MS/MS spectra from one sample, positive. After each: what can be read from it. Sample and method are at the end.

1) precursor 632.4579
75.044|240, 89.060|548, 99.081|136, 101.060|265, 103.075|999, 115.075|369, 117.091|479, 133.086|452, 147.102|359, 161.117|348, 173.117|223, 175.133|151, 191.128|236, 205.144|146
Likely formula C30H62O12 ([M+NH4]+, ion C30H66NO12+). Likely class: Organooxygen compounds. Estimated probability 0.99. tR 7.8 min.
Peak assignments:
205.144 = C10H21O4+
191.128 = C9H19O4+
175.133 = C9H19O3+
173.117 = C9H17O3+
161.117 = C8H17O3+
147.102 = C7H15O3+
133.086 = C6H13O3+
117.091 = C6H13O2+
115.075 = C6H11O2+
103.075 = C5H11O2+
101.060 = C5H9O2+
99.081 = C6H11O+
89.060 = C4H9O2+
75.044 = C3H7O2+

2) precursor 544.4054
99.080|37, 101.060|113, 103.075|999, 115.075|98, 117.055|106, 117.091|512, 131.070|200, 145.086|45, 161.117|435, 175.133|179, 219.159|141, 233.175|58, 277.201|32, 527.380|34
Likely formula C26H54O10 ([M+NH4]+, ion C26H58NO10+). Estimated probability 0.97. tR 7.8 min.
Peak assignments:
233.175 = C12H25O4+
219.159 = C11H23O4+
175.133 = C9H19O3+
161.117 = C8H17O3+
145.086 = C7H13O3+
131.070 = C6H11O3+
117.091 = C6H13O2+
117.055 = C5H9O3+
115.075 = C6H11O2+
103.075 = C5H11O2+
101.060 = C5H9O2+

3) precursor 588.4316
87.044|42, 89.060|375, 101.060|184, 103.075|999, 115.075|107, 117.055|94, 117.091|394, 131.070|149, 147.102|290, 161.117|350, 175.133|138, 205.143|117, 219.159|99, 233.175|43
Likely formula C28H58O11 ([M+NH4]+, ion C28H62NO11+). Likely class: Organooxygen compounds. Estimated probability 0.96. tR 7.9 min.
Peak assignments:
233.175 = C12H25O4+
219.159 = C11H23O4+
205.143 = C10H21O4+
175.133 = C9H19O3+
161.117 = C8H17O3+
147.102 = C7H15O3+
131.070 = C6H11O3+
117.091 = C6H13O2+
117.055 = C5H9O3+
115.075 = C6H11O2+
103.075 = C5H11O2+
101.060 = C5H9O2+
89.060 = C4H9O2+
87.044 = C4H7O2+

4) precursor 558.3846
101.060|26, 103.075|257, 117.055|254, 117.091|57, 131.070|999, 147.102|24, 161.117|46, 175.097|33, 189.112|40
Likely formula C26H52O11 ([M+NH4]+, ion C26H56NO11+). Estimated probability 0.96. tR 7.9 min.
Peak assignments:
189.112 = C9H17O4+
161.117 = C8H17O3+
131.070 = C6H11O3+
117.091 = C6H13O2+
117.055 = C5H9O3+
103.075 = C5H11O2+

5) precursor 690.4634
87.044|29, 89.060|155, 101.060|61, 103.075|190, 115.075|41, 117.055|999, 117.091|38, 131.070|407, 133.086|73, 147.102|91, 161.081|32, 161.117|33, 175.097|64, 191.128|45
Likely formula C32H64O14 ([M+NH4]+, ion C32H68NO14+). Likely class: Carboxylic acids and derivatives. Estimated probability 0.99. tR 7.9 min.
Peak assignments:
191.128 = C9H19O4+
175.097 = C8H15O4+
147.102 = C7H15O3+
133.086 = C6H13O3+
131.070 = C6H11O3+
117.055 = C5H9O3+
115.075 = C6H11O2+
103.075 = C5H11O2+
101.060 = C5H9O2+
89.060 = C4H9O2+

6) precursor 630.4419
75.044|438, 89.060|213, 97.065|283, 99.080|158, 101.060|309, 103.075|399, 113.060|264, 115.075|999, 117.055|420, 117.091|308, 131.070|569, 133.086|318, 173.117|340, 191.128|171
Likely formula C30H60O12 ([M+NH4]+, ion C30H64NO12+). Estimated probability 0.98. tR 8.0 min.
Peak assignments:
191.128 = C9H19O4+
173.117 = C9H17O3+
133.086 = C6H13O3+
131.070 = C6H11O3+
117.091 = C6H13O2+
117.055 = C5H9O3+
115.075 = C6H11O2+
113.060 = C6H9O2+
103.075 = C5H11O2+
101.060 = C5H9O2+
99.080 = C6H11O+
97.065 = C6H9O+
89.060 = C4H9O2+
75.044 = C3H7O2+

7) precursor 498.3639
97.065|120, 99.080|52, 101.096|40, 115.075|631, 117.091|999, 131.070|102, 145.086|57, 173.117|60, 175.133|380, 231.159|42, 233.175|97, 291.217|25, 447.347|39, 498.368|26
Likely formula C24H48O9 ([M+NH4]+, ion C24H52NO9+). Estimated probability 0.91. tR 8.0 min.
Peak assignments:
498.368 = precursor
233.175 = C12H25O4+
231.159 = C12H23O4+
175.133 = C9H19O3+
173.117 = C9H17O3+
145.086 = C7H13O3+
131.070 = C6H11O3+
117.091 = C6H13O2+
115.075 = C6H11O2+
99.080 = C6H11O+
97.065 = C6H9O+

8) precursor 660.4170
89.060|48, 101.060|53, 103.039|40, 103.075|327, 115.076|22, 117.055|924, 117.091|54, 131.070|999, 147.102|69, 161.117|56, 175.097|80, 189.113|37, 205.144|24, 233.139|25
Likely formula C30H58O14 ([M+NH4]+, ion C30H62NO14+). Estimated probability 0.97. tR 8.2 min.
Peak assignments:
175.097 = C8H15O4+
161.117 = C8H17O3+
147.102 = C7H15O3+
131.070 = C6H11O3+
117.091 = C6H13O2+
117.055 = C5H9O3+
103.075 = C5H11O2+
103.039 = C4H7O3+
101.060 = C5H9O2+
89.060 = C4H9O2+

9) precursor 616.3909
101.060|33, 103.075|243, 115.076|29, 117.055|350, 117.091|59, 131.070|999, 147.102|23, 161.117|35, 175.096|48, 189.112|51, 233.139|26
Likely formula C28H54O13 ([M+NH4]+, ion C28H58NO13+). Estimated probability 0.98. tR 8.2 min.
Peak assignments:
189.112 = C9H17O4+
175.096 = C8H15O4+
131.070 = C6H11O3+
117.091 = C6H13O2+
117.055 = C5H9O3+
103.075 = C5H11O2+

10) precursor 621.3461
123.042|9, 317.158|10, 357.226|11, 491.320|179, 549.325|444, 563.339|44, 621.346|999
Likely formula C28H54O13 ([M+Na]+, ion C28H54NaO13+). This ion alone may not settle the call. Estimated probability 0.92. tR 8.2 min.
Peak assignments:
621.346 = precursor
563.339 = C26H52NaO11+ (loss of C2H2O2)
549.325 = C25H50NaO11+ (loss of C3H4O2)

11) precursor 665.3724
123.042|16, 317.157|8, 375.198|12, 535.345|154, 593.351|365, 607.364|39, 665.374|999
Likely formula C30H58O14 ([M+Na]+, ion C30H58NaO14+). This ion alone may not settle the call. Estimated probability 0.90. tR 8.2 min.
Peak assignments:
665.374 = precursor
593.351 = C27H54NaO12+ (loss of C3H4O2)
535.345 = C25H52NaO10+
123.042 = C5H8NaO2+

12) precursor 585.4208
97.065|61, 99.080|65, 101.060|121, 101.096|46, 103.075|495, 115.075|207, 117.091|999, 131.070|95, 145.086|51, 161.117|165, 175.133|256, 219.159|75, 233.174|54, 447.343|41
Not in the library, but it fragments like PPG (9) (CC(O)COC(C)COC(C)COC(C)COC(C)COC(C)COC(C)COC(C)COC(C)CO) offset by +44.0262 = +C2H4O. Formula C29H60O11, [M+H]+. Treat the relationship as a lead only. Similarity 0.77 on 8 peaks. tR 8.4 min.
Peak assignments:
233.174 = C12H25O4+
219.159 = C11H23O4+
175.133 = C9H19O3+
161.117 = C8H17O3+
117.091 = C6H13O2+
115.075 = C6H11O2+
103.075 = C5H11O2+
101.096 = C6H13O+
101.060 = C5H9O2+
99.080 = C6H11O+

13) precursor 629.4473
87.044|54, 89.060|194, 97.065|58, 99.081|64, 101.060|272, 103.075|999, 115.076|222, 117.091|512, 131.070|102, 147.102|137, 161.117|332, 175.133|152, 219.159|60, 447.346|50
Likely formula C31H64O12 ([M+H]+, ion C31H65O12+). Estimated probability 0.90. tR 8.4 min.
Chance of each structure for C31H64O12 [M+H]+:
COCC(O)COC(C)COC(C)COC(C)COC(C)COC(C)COC(C)COC(C)COC(C)COC(C)CO, p=16%
COCCOCCOCCOC(C)COC(C)COC(C)COC(C)COC(C)COC(C)COC(C)COCCOC (in silico), p=4%
not listed, p=80%
Peak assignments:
219.159 = C11H23O4+
175.133 = C9H19O3+
161.117 = C8H17O3+
147.102 = C7H15O3+
131.070 = C6H11O3+
117.091 = C6H13O2+
115.076 = C6H11O2+
103.075 = C5H11O2+
101.060 = C5H9O2+
99.081 = C6H11O+
97.065 = C6H9O+
89.060 = C4H9O2+
87.044 = C4H7O2+

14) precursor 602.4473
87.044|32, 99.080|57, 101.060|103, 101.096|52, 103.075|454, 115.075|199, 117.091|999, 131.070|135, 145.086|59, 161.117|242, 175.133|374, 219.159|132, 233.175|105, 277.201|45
Likely formula C29H60O11 ([M+NH4]+, ion C29H64NO11+). Estimated probability 0.98. tR 8.4 min.
Peak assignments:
277.201 = C14H29O5+
233.175 = C12H25O4+
219.159 = C11H23O4+
175.133 = C9H19O3+
161.117 = C8H17O3+
145.086 = C7H13O3+
131.070 = C6H11O3+
117.091 = C6H13O2+
115.075 = C6H11O2+
103.075 = C5H11O2+
101.096 = C6H13O+
101.060 = C5H9O2+
99.080 = C6H11O+

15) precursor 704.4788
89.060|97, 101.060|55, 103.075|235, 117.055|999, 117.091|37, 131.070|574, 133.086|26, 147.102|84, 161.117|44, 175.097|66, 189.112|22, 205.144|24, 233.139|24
Likely formula C33H66O14 ([M+NH4]+, ion C33H70NO14+). Likely class: Carboxylic acids and derivatives. Estimated probability 0.95. tR 8.5 min.
Peak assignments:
175.097 = C8H15O4+
161.117 = C8H17O3+
147.102 = C7H15O3+
131.070 = C6H11O3+
117.055 = C5H9O3+
103.075 = C5H11O2+
101.060 = C5H9O2+
89.060 = C4H9O2+

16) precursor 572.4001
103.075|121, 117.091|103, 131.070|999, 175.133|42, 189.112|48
Likely formula C27H54O11 ([M+NH4]+, ion C27H58NO11+). Likely class: Organooxygen compounds. Estimated probability 0.99. tR 8.5 min.
Chance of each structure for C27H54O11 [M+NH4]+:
CC(O)COC(C)COC(C)COC(C)COC(C)COC(C)COC(C)COC(C)COC(C)C(=O)O (in silico), p=21%
CC(O)COC(C)COC(C)COC(C)C(=O)OC(C)COC(C)COC(C)COC(C)COC(C)CO, p=6%
CC(O)COC(C)COC(C)COC(C)COC(C)COC(C)COC(C)COC(C)COCCC(=O)O, p=4%
not listed, p=69%
Peak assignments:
189.112 = C9H17O4+
175.133 = C9H19O3+
131.070 = C6H11O3+
117.091 = C6H13O2+
103.075 = C5H11O2+

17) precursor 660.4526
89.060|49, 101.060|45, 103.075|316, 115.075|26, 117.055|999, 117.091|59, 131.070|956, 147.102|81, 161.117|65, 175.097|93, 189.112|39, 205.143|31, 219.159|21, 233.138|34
Likely formula C31H62O13 ([M+NH4]+, ion C31H66NO13+). Estimated probability 0.99. tR 8.5 min.
Peak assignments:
175.097 = C8H15O4+
161.117 = C8H17O3+
147.102 = C7H15O3+
131.070 = C6H11O3+
117.091 = C6H13O2+
117.055 = C5H9O3+
103.075 = C5H11O2+
101.060 = C5H9O2+
89.060 = C4H9O2+

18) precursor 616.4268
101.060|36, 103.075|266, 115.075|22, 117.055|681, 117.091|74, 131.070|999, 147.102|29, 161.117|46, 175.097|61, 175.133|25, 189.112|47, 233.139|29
Likely formula C29H58O12 ([M+NH4]+, ion C29H62NO12+). Estimated probability 0.98. tR 8.6 min.
Peak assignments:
189.112 = C9H17O4+
175.097 = C8H15O4+
161.117 = C8H17O3+
131.070 = C6H11O3+
117.091 = C6H13O2+
117.055 = C5H9O3+
103.075 = C5H11O2+

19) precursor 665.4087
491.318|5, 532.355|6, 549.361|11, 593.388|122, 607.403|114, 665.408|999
Likely formula C31H62O13 ([M+Na]+, ion C31H62NaO13+). This ion alone may not settle the call. Estimated probability 0.92. tR 8.6 min.
Peak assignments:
665.408 = precursor
607.403 = C29H60NaO11+ (loss of C2H2O2)
593.388 = C28H58NaO11+ (loss of C3H4O2)
549.361 = C26H54NaO10+

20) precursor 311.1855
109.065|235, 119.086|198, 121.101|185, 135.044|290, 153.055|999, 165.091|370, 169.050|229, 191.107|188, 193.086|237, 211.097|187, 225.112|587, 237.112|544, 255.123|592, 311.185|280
Composition C17H27O5+; not identified further. Estimated probability 0.99. tR 8.7 min.
Peak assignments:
311.185 = precursor
255.123 = C13H19O5+ (loss of C4H8)
237.112 = C13H17O4+ (loss of C4H10O)
225.112 = C12H17O4+ (loss of C5H10O)
211.097 = C11H15O4+
193.086 = C11H13O3+
191.107 = C12H15O2+
169.050 = C8H9O4+
165.091 = C10H13O2+
153.055 = C8H9O3+
135.044 = C8H7O2+
121.101 = C9H13+
119.086 = C9H11+
109.065 = C7H9O+

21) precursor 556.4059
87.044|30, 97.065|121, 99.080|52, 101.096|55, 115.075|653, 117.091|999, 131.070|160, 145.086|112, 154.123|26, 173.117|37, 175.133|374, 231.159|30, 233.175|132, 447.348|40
Likely formula C27H54O10 ([M+NH4]+, ion C27H58NO10+). Estimated probability 0.95. tR 8.8 min.
Peak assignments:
233.175 = C12H25O4+
175.133 = C9H19O3+
145.086 = C7H13O3+
131.070 = C6H11O3+
117.091 = C6H13O2+
115.075 = C6H11O2+
101.096 = C6H13O+
99.080 = C6H11O+
97.065 = C6H9O+

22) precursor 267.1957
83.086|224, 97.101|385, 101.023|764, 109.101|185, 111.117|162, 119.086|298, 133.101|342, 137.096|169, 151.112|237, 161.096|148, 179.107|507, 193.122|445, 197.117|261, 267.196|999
Composition C16H27O3+; not identified further. Estimated probability 1.00. tR 8.8 min.
Peak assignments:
267.196 = precursor
197.117 = C11H17O3+ (loss of C5H10)
193.122 = C12H17O2+ (loss of C4H10O)
179.107 = C11H15O2+ (loss of C5H12O)
151.112 = C10H15O+
137.096 = C9H13O+
133.101 = C10H13+
119.086 = C9H11+
111.117 = C8H15+
109.101 = C8H13+
101.023 = C4H5O3+
97.101 = C7H13+
83.086 = C6H11+

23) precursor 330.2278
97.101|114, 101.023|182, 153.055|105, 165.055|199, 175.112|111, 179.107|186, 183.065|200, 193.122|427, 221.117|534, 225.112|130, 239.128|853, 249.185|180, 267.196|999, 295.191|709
Likely formula C17H28O5 ([M+NH4]+, ion C17H32NO5+). Estimated probability 0.96. tR 8.8 min.
Peak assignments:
295.191 = C17H27O4+ (loss of H2O + NH3)
267.196 = C16H27O3+ (loss of CH5NO2)
249.185 = C16H25O2+ (loss of CH7NO3)
179.107 = C11H15O2+
175.112 = C12H15O+
165.055 = C9H9O3+
153.055 = C8H9O3+
101.023 = C4H5O3+
97.101 = C7H13+

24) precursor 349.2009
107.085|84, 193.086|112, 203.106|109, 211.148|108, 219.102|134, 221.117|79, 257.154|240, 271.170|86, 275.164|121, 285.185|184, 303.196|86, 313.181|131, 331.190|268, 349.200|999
Likely formula C20H28O5 ([M+H]+, ion C20H29O5+). Estimated probability 0.87. tR 8.9 min.
Peak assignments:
349.200 = precursor
331.190 = C20H27O4+ (loss of H2O)
313.181 = C20H25O3+ (loss of 2 H2O)
303.196 = C19H27O3+ (loss of CH2O2)
285.185 = C19H25O2+ (loss of CH2O2 + H2O)
275.164 = C17H23O3+ (loss of C3H6O2)
271.170 = C18H23O2+ (loss of C2H6O3)
257.154 = C17H21O2+ (loss of C3H8O3)
221.117 = C13H17O3+
219.102 = C13H15O3+
211.148 = C16H19+
203.106 = C13H15O2+
193.086 = C11H13O3+
107.085 = C8H11+

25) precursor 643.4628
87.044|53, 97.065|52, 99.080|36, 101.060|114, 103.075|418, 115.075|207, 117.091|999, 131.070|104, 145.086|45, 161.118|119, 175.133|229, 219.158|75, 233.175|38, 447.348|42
Likely formula C32H66O12 ([M+H]+, ion C32H67O12+). Estimated probability 0.97. tR 9.0 min.
Chance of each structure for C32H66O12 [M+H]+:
CCOCC(O)COC(C)COC(C)COC(C)COC(C)COC(C)COC(C)COC(C)COC(C)COC(C)CO, p=10%
CC(O)COC(C)COC(C)COC(C)COC(C)COC(C)COC(C)COC(C)COC(C)COC(C)COCCO (in silico), p=9%
CC(CO)OCC(C)OCC(C)OCC(C)OCC(C)OCC(C)OCC(C)OCC(C)OCC(C)OCC(C)OCCO (in silico), p=5%
not listed, p=76%
Peak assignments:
219.158 = C11H23O4+
175.133 = C9H19O3+
161.118 = C8H17O3+
145.086 = C7H13O3+
131.070 = C6H11O3+
117.091 = C6H13O2+
115.075 = C6H11O2+
103.075 = C5H11O2+
101.060 = C5H9O2+
97.065 = C6H9O+
87.044 = C4H7O2+

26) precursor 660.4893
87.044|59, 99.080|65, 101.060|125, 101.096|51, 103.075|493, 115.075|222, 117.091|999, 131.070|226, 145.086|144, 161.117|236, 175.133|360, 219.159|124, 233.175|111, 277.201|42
Likely formula C32H66O12 ([M+NH4]+, ion C32H70NO12+). Estimated probability 0.98. tR 9.0 min.
Chance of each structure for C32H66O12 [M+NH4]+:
CC(O)COC(C)COC(C)COC(C)COC(C)COC(C)COC(C)COC(C)COC(C)COC(C)COCCO (in silico), p=8%
CC(CO)OCC(C)OCC(C)OCC(C)OCC(C)OCC(C)OCC(C)OCC(C)OCC(C)OCC(C)OCCO (in silico), p=6%
CCOCC(O)COC(C)COC(C)COC(C)COC(C)COC(C)COC(C)COC(C)COC(C)COC(C)CO, p=4%
not listed, p=82%
Peak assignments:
277.201 = C14H29O5+
233.175 = C12H25O4+
219.159 = C11H23O4+
175.133 = C9H19O3+
161.117 = C8H17O3+
145.086 = C7H13O3+
131.070 = C6H11O3+
117.091 = C6H13O2+
115.075 = C6H11O2+
103.075 = C5H11O2+
101.096 = C6H13O+
101.060 = C5H9O2+
99.080 = C6H11O+
87.044 = C4H7O2+

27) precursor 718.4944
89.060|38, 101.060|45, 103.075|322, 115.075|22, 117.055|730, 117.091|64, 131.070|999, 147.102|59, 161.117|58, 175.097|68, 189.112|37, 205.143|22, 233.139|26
Likely formula C34H68O14 ([M+NH4]+, ion C34H72NO14+). Estimated probability 0.96. tR 9.1 min.
Peak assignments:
175.097 = C8H15O4+
161.117 = C8H17O3+
147.102 = C7H15O3+
131.070 = C6H11O3+
117.091 = C6H13O2+
117.055 = C5H9O3+
103.075 = C5H11O2+
101.060 = C5H9O2+

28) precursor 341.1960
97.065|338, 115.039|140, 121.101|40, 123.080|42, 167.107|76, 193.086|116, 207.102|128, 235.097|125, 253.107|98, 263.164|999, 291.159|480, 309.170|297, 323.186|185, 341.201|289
Composition C18H29O6+; not identified further. Estimated probability 0.99. tR 9.1 min.
Peak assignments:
323.186 = C18H27O5+ (loss of H2O)
309.170 = C17H25O5+ (loss of CH4O)
291.159 = C17H23O4+ (loss of CH6O2)
263.164 = C16H23O3+ (loss of C2H6O3)
253.107 = C13H17O5+ (loss of C5H12O)
207.102 = C12H15O3+
193.086 = C11H13O3+
167.107 = C10H15O2+
123.080 = C8H11O+
121.101 = C9H13+
115.039 = C5H7O3+
97.065 = C6H9O+

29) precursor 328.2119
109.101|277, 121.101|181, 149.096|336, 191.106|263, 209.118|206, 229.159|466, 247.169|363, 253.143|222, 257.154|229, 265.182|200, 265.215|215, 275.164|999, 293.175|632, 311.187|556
Likely formula C17H26O5 ([M+NH4]+, ion C17H30NO5+). Estimated probability 0.95. tR 9.1 min.
Peak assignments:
293.175 = C17H25O4+ (loss of H2O + NH3)
275.164 = C17H23O3+ (loss of 2 H2O + NH3)
257.154 = C17H21O2+ (loss of H9NO3)
253.143 = C14H21O4+ (loss of C3H9NO)
247.169 = C16H23O2+ (loss of CH7NO3)
229.159 = C16H21O+ (loss of CH9NO4)
209.118 = C12H17O3+
149.096 = C10H13O+
121.101 = C9H13+
109.101 = C8H13+

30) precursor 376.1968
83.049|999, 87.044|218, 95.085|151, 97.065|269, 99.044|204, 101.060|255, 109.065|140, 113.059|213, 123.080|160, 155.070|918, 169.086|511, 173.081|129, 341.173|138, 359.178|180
Likely formula C17H26O8 ([M+NH4]+, ion C17H30NO8+). Estimated probability 0.99. tR 9.1 min.
Chance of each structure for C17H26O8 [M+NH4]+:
CC1CCC(=O)OC(C)CC(=O)OC(C)CC(=O)OC(C)CC(=O)O1 (in silico), p=13%
not listed, p=87%
Peak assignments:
173.081 = C8H13O4+
169.086 = C9H13O3+
155.070 = C8H11O3+
123.080 = C8H11O+
113.059 = C6H9O2+
109.065 = C7H9O+
101.060 = C5H9O2+
99.044 = C5H7O2+
97.065 = C6H9O+
95.085 = C7H11+
87.044 = C4H7O2+
83.049 = C5H7O+

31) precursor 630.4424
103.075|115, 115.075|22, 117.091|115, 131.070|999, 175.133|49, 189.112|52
Likely formula C30H60O12 ([M+NH4]+, ion C30H64NO12+). Estimated probability 0.96. tR 9.1 min.
Chance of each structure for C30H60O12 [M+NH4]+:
CC(O)COC(C)COC(C)COC(C)COC(C)COC(C)COC(C)COC(C)COC(C)COC(C)C(=O)O (in silico), p=9%
CC(O)COC(C)COC(C)COC(C)COC(C)COC(C)COC(C)COC(C)COC(C)COCCC(=O)O, p=6%
not listed, p=85%
Peak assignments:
189.112 = C9H17O4+
175.133 = C9H19O3+
131.070 = C6H11O3+
117.091 = C6H13O2+
103.075 = C5H11O2+

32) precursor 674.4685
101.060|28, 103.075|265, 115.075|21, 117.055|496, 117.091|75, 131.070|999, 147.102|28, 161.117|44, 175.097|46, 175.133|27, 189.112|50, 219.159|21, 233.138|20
Likely formula C32H64O13 ([M+NH4]+, ion C32H68NO13+). Estimated probability 0.95. tR 9.1 min.
Peak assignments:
189.112 = C9H17O4+
175.097 = C8H15O4+
161.117 = C8H17O3+
131.070 = C6H11O3+
117.091 = C6H13O2+
117.055 = C5H9O3+
103.075 = C5H11O2+

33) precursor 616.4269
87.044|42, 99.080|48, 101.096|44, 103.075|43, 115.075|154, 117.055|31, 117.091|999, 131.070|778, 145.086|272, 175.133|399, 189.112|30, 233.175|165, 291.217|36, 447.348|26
Likely formula C29H58O12 ([M+NH4]+, ion C29H62NO12+). Estimated probability 0.93. tR 9.2 min.
Peak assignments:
233.175 = C12H25O4+
175.133 = C9H19O3+
145.086 = C7H13O3+
131.070 = C6H11O3+
117.091 = C6H13O2+
115.075 = C6H11O2+
103.075 = C5H11O2+
101.096 = C6H13O+
99.080 = C6H11O+
87.044 = C4H7O2+

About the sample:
Source given for the study: environmental samples
MS platform: Q Exactive
Setting: dark incubation experiment
Extract: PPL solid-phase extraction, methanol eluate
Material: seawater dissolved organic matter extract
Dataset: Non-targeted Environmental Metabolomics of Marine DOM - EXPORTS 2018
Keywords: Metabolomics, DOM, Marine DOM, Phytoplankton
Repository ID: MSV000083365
